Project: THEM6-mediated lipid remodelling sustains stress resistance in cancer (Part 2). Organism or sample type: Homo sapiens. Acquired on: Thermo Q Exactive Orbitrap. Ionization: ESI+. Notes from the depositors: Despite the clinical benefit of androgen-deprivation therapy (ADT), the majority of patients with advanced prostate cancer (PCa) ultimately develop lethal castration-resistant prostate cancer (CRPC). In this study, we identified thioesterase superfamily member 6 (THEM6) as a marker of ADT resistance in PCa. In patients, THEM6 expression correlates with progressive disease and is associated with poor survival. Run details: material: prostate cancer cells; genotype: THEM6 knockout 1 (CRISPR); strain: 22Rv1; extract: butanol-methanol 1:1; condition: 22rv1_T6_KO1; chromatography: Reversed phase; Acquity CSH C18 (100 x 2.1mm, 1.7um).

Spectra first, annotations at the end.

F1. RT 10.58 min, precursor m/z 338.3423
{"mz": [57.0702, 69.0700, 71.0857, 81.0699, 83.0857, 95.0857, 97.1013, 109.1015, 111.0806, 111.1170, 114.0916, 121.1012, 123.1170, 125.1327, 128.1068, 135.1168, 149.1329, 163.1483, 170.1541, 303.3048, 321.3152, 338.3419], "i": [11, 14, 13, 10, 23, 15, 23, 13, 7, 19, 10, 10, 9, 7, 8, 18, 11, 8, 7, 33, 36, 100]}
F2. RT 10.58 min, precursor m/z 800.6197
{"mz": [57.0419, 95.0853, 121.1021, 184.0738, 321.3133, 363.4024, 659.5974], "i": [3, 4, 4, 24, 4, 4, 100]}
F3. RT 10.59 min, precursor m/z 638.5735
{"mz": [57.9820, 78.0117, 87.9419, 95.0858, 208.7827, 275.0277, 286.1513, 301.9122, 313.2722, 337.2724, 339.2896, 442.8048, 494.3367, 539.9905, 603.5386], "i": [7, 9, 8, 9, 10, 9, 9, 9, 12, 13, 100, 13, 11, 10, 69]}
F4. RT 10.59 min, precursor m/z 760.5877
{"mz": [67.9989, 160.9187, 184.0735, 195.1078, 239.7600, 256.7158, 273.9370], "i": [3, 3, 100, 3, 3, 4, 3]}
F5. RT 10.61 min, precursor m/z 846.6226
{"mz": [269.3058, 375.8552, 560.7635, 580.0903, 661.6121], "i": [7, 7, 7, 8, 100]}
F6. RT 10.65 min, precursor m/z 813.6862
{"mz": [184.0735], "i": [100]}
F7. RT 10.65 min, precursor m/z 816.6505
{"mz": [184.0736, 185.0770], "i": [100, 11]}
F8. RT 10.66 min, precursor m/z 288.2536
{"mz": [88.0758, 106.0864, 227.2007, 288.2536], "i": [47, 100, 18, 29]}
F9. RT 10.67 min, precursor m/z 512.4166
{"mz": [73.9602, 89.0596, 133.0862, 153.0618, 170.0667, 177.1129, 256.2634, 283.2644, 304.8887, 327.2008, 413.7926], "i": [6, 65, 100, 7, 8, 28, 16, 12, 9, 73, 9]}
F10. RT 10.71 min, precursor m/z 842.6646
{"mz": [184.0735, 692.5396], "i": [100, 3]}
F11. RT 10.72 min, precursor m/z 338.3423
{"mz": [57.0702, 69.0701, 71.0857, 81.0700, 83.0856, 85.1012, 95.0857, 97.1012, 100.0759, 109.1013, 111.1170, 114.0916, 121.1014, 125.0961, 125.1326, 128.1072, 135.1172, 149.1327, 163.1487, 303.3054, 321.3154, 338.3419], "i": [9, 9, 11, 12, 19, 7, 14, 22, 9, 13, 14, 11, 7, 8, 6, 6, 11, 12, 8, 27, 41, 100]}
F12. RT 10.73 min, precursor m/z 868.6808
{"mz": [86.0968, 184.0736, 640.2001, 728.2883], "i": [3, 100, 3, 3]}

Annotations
F1 (338.3423): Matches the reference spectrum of FA 22:1 amide: C22H43NO, ion [M+H]+.
Assigned peaks: 338.3419 C22H44NO+ (precursor) | 321.3152 C22H41O+ loss of NH3 | 303.3048 C22H39+ loss of H2O + NH3 | 170.1541 C10H20NO+ | 163.1483 C12H19+ | 149.1329 C11H17+ | 135.1168 C10H15+ | 128.1068 C7H14NO+ | 125.1327 C9H17+ | 123.1170 C9H15+ | 121.1012 C9H13+ | 114.0916 C6H12NO+ | 111.1170 C8H15+ | 111.0806 C7H11O+ | 109.1015 C8H13+ | 97.1013 C7H13+ | 95.0857 C7H11+ | 83.0857 C6H11+ | 81.0699 C6H9+ | 71.0857 C5H11+ | 69.0700 C5H9+ | 57.0702 C4H9+
F2 (800.6197): Ion formula C45H87NO8P+; adduct and structure open. Likely class: Glycerophospholipids.
Assigned peaks: 659.5974 C43H79O4+ | 184.0738 C5H15NO4P+ | 121.1021 C9H13+ | 95.0853 C7H11+
F3 (638.5735): Head-group and chain ions give diacylglycerol: DG 18:1_18:1, C39H72O5, [M+NH4]+.
Assigned peaks: 339.2896 C21H39O3+ | 95.0858 C7H11+
F4 (760.5877): PC 34:1, C42H82NO8P, [M+H]+; phosphatidylcholine by its class-specific fragments.
Assigned peaks: 184.0735 C5H15NO4P+
F5 (846.6226): PS 40:1, C46H88NO10P, [M+H]+; phosphatidylserine by its class-specific fragments.
Assigned peaks: 661.6121 C43H81O4+
F6 (813.6862): C47H94N2O6P+; most likely C47H93N2O6P as [M+H]+. No structure assigned. Likely class: Sphingolipids.
Assigned peaks: 184.0735 C5H15NO4P+
F7 (816.6505): C46H91NO8P+; most likely C46H90NO8P as [M+H]+. No structure assigned.
Assigned peaks: 184.0736 C5H15NO4P+
F8 (288.2536): [M+H]+ of Lauryl diethanolamide (C16H33NO3); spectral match. CCCCCCCCCCCC(=O)N(CCO)CCO Chain, branch and double-bond positions are not determined.
Assigned peaks: 288.2536 C16H34NO3+ (precursor) | 227.2007 C14H27O2+ loss of C2H7NO | 106.0864 C4H12NO2+ | 88.0758 C4H10NO+
F9 (512.4166): C26H58NO8+; most likely C26H54O8 as [M+NH4]+. No structure assigned. Likely class: Organooxygen compounds.
Possible structures for C26H54O8 [M+NH4]+ (probability): 0.30 Dodecylheptaglycol, CCCCCCCCCCCCOCCOCCOCCOCCOCCOCCOCCO | 0.05 CCCCCCCCCCC(C)OCCOCCOCCOCCOCCOCCOCCO (in silico) | 0.65 other
Assigned peaks: 327.2008 C14H31O8+ | 256.2634 C16H34NO+ | 177.1129 C8H17O4+ | 170.0667 C4H12NO6+ | 133.0862 C6H13O3+ | 89.0596 C4H9O2+
F10 (842.6646): Level 3: PC 40:2 | C48H92NO8P | [M+H]+.
Assigned peaks: 184.0735 C5H15NO4P+
F11 (338.3423): C22H43NO, seen as [M+H]+: FA 22:1 amide.
Assigned peaks: 338.3419 C22H44NO+ (precursor) | 321.3154 C22H41O+ loss of NH3 | 303.3054 C22H39+ loss of H2O + NH3 | 163.1487 C12H19+ | 149.1327 C11H17+ | 135.1172 C10H15+ | 128.1072 C7H14NO+ | 125.1326 C9H17+ | 125.0961 C8H13O+ | 121.1014 C9H13+ | 114.0916 C6H12NO+ | 111.1170 C8H15+ | 109.1013 C8H13+ | 100.0759 C5H10NO+ | 97.1012 C7H13+ | 95.0857 C7H11+ | 85.1012 C6H13+ | 83.0856 C6H11+ | 81.0700 C6H9+ | 71.0857 C5H11+ | 69.0701 C5H9+ | 57.0702 C4H9+
F12 (868.6808): Lipid PC 42:3 (C50H94NO8P, [M+H]+); chains and positions are not fixed.
Assigned peaks: 184.0736 C5H15NO4P+
